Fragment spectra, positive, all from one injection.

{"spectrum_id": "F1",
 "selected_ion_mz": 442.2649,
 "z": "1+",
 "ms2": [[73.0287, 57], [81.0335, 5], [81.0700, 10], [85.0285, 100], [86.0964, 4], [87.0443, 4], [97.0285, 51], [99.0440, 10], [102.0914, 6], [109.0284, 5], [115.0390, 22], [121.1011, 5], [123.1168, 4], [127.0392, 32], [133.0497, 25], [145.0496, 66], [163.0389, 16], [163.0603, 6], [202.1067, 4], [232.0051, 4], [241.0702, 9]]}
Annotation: [M+NH4]+ of C19H36O10: CCCCCCCCOC1OC(COC2OCC(O)C(O)C2O)C(O)C(O)C1O, or an isomer much like it. Likely class: Fatty Acyls. Estimated probability 0.94. Elutes at 548 s.
Structure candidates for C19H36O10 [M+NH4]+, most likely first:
  CCCCCCCCOC1OC(COC2OCC(O)C(O)C2O)C(O)C(O)C1O, p=14%
  something else, p=86%
Fragment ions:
  73.0287 = C3H5O2+
  81.0335 = C5H5O+
  81.0700 = C6H9+
  85.0285 = C4H5O2+
  87.0443 = C4H7O2+
  97.0285 = C5H5O2+
  99.0440 = C5H7O2+
  109.0284 = C6H5O2+
  115.0390 = C5H7O3+
  121.1011 = C9H13+
  123.1168 = C9H15+
  127.0392 = C6H7O3+
  133.0497 = C5H9O4+
  145.0496 = C6H9O4+
  163.0389 = C9H7O3+
  163.0603 = C6H11O5+
  202.1067 = C9H16NO4+
  241.0702 = C11H13O6+

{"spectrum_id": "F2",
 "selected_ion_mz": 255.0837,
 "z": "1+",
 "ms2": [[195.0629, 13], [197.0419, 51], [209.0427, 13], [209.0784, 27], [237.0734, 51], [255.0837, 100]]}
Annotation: C10H16NaO6+; most likely C10H16O6 as [M+Na]+. No structure assigned. Estimated probability 0.98. Elutes at 551 s.
Fragment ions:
  195.0629 = C8H12NaO4+ (loss of C2H4O2)
  197.0419 = C7H10NaO5+ (loss of C3H6O)
  209.0427 = C8H10NaO5+ (loss of C2H6O)
  209.0784 = C9H14NaO4+ (loss of CH2O2)
  237.0734 = C10H14NaO5+ (loss of H2O)
  255.0837 = C10H16NaO6+ precursor

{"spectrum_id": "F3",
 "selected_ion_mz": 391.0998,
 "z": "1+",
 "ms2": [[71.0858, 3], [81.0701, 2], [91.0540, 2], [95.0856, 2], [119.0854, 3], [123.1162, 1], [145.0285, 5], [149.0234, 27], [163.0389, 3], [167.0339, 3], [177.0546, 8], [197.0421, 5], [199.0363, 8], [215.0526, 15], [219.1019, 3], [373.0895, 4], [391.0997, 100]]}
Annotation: Level 3: C17H20O9 | [M+Na]+ | 3-O-Feruloylquinic acid or isomer | COc1cc(C=CC(=O)OC2CC(O)(C(=O)O)CC(O)C2O)ccc1O. Elutes at 553 s.
Fragment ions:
  71.0858 = C5H11+
  81.0701 = C6H9+
  95.0856 = C7H11+
  119.0854 = C9H11+
  123.1162 = C9H15+
  145.0285 = C9H5O2+
  149.0234 = C8H5O3+
  177.0546 = C10H9O3+
  197.0421 = C7H10NaO5+ (loss of C10H10O4)
  199.0363 = C10H8NaO3+ (loss of C7H12O6)
  215.0526 = C7H12NaO6+ (loss of C10H8O3)
  373.0895 = C17H18NaO8+ (loss of H2O)
  391.0997 = C17H20NaO9+ precursor

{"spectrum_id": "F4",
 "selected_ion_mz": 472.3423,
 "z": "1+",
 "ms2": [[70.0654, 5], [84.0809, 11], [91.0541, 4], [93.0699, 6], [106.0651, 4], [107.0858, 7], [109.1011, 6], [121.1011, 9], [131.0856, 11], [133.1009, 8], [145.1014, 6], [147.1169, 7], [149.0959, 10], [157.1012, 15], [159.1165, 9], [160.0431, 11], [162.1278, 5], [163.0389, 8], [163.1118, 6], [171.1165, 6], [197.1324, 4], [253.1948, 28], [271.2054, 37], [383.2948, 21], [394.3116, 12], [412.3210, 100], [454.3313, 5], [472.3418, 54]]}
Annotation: The ion is C29H46NO4+. Likely class: Steroids and steroid derivatives. Estimated probability 1.00. Elutes at 558 s.
Fragment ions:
  70.0654 = C4H8N+
  84.0809 = C5H10N+
  91.0541 = C7H7+
  93.0699 = C7H9+
  106.0651 = C7H8N+
  107.0858 = C8H11+
  109.1011 = C8H13+
  121.1011 = C9H13+
  131.0856 = C10H11+
  133.1009 = C10H13+
  145.1014 = C11H13+
  147.1169 = C11H15+
  149.0959 = C10H13O+
  157.1012 = C12H13+
  159.1165 = C12H15+
  162.1278 = C11H16N+
  163.0389 = C9H7O3+
  163.1118 = C11H15O+
  171.1165 = C13H15+
  197.1324 = C15H17+
  253.1948 = C19H25+
  271.2054 = C19H27O+
  383.2948 = C26H39O2+ (loss of C3H7NO2)
  394.3116 = C27H40NO+ (loss of C2H6O3)
  412.3210 = C27H42NO2+ (loss of C2H4O2)
  454.3313 = C29H44NO3+ (loss of H2O)
  472.3418 = C29H46NO4+ precursor

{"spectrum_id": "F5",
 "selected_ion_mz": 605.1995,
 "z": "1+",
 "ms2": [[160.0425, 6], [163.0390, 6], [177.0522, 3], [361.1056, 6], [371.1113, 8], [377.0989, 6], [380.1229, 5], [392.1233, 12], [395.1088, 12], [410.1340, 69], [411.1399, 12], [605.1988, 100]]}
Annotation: C31H34NaO11+; most likely C31H34O11 as [M+Na]+. No structure assigned. Estimated probability 0.97. Elutes at 568 s.
Structure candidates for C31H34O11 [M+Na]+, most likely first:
  COc1cc(C(=O)C(CO)Oc2c(OC)cc(C3Oc4c(OC)cc(C=CCO)cc4C3CO)cc2OC)ccc1O (in silico), p=18%
  something else, p=82%
Fragment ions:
  163.0390 = C9H7O3+
  177.0522 = C8H10NaO3+
  377.0989 = C20H18NaO6+
  392.1233 = C21H21NaO6+•
  395.1088 = C20H20NaO7+
  410.1340 = C21H23NaO7+•
  605.1988 = C31H34NaO11+ precursor

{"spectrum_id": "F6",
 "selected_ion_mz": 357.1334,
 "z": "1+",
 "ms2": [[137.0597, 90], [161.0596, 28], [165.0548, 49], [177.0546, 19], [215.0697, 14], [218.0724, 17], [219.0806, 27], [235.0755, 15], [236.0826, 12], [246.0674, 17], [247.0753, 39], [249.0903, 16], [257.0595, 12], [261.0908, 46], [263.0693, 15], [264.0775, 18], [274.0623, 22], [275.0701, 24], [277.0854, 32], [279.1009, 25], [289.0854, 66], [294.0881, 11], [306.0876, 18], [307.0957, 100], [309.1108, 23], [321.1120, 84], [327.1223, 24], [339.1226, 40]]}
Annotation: The ion is C20H21O6+. Estimated probability 1.00. Elutes at 578 s.
Fragment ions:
  137.0597 = C8H9O2+
  161.0596 = C10H9O2+ (loss of C10H12O4)
  165.0548 = C9H9O3+ (loss of C11H12O3)
  177.0546 = C10H9O3+ (loss of C10H12O3)
  215.0697 = C13H11O3+ (loss of C7H10O3)
  218.0724 = C16H10O+•
  219.0806 = C16H11O+ (loss of C4H10O5)
  235.0755 = C16H11O2+ (loss of C4H10O4)
  236.0826 = C16H12O2+•
  246.0674 = C17H10O2+•
  247.0753 = C17H11O2+ (loss of C3H10O4)
  249.0903 = C17H13O2+ (loss of C3H8O4)
  261.0908 = C18H13O2+ (loss of C2H8O4)
  263.0693 = C17H11O3+ (loss of C3H10O3)
  264.0775 = C17H12O3+•
  274.0623 = C18H10O3+•
  275.0701 = C18H11O3+ (loss of C2H10O3)
  277.0854 = C18H13O3+ (loss of C2H8O3)
  279.1009 = C18H15O3+ (loss of C2H6O3)
  289.0854 = C19H13O3+ (loss of CH8O3)
  294.0881 = C18H14O4+•
  306.0876 = C19H14O4+•
  307.0957 = C19H15O4+ (loss of CH6O2)
  309.1108 = C19H17O4+ (loss of CH4O2)
  321.1120 = C20H17O4+ (loss of 2 H2O)
  327.1223 = C19H19O5+ (loss of CH2O)
  339.1226 = C20H19O5+ (loss of H2O)

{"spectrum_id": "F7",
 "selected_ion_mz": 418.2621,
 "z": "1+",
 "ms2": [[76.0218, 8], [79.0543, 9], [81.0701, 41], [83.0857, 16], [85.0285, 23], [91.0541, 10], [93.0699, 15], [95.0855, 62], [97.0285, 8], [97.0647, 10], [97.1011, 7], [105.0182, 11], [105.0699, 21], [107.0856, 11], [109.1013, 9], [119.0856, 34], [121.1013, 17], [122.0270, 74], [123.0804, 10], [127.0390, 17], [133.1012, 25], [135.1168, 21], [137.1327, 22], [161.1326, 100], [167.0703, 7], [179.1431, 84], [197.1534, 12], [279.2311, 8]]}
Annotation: C21H40NO5S+; most likely C21H39NO5S as [M+H]+. No structure assigned. Estimated probability 0.96. Elutes at 582 s.
Fragment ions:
  76.0218 = C2H6NS+
  79.0543 = C6H7+
  81.0701 = C6H9+
  83.0857 = C6H11+
  85.0285 = C4H5O2+
  91.0541 = C7H7+
  93.0699 = C7H9+
  95.0855 = C7H11+
  97.0285 = C5H5O2+
  97.0647 = C6H9O+
  97.1011 = C7H13+
  105.0182 = C3H5O4+
  105.0699 = C8H9+
  107.0856 = C8H11+
  109.1013 = C8H13+
  119.0856 = C9H11+
  121.1013 = C9H13+
  122.0270 = C3H8NO2S+
  123.0804 = C8H11O+
  127.0390 = C6H7O3+
  133.1012 = C10H13+
  135.1168 = C10H15+
  137.1327 = C10H17+
  161.1326 = C12H17+
  167.0703 = C9H11O3+
  179.1431 = C12H19O+
  197.1534 = C12H21O2+
  279.2311 = C18H31O2+ (loss of C3H9NO3S)

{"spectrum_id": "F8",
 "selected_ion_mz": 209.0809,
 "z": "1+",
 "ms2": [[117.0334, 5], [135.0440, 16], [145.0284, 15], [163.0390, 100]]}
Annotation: C11H12O4, seen as [M+H]+. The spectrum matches Ethyl caffeate, CCOC(=O)C=Cc1ccc(O)c(O)c1 (MSI level 2). Elutes at 583 s.
Fragment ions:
  117.0334 = C8H5O+ (loss of C3H8O3)
  135.0440 = C8H7O2+ from *C=Cc1ccc(O)c(O)c1
  145.0284 = C9H5O2+ (loss of C2H8O2)
  163.0390 = C9H7O3+ caffeoyl acylium

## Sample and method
Sample origin: Solanum lycopersicum
Mass spectrometer: Q Exactive
Study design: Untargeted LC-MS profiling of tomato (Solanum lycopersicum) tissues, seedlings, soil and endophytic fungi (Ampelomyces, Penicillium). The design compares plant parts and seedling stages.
Sample metadata: time: 3 days post planting; extract: methanol-water (1:1); method: Scherzo column, positive ESI, Q Exactive; material: Seedling
Title: Tomato Endophyte Positive Mode
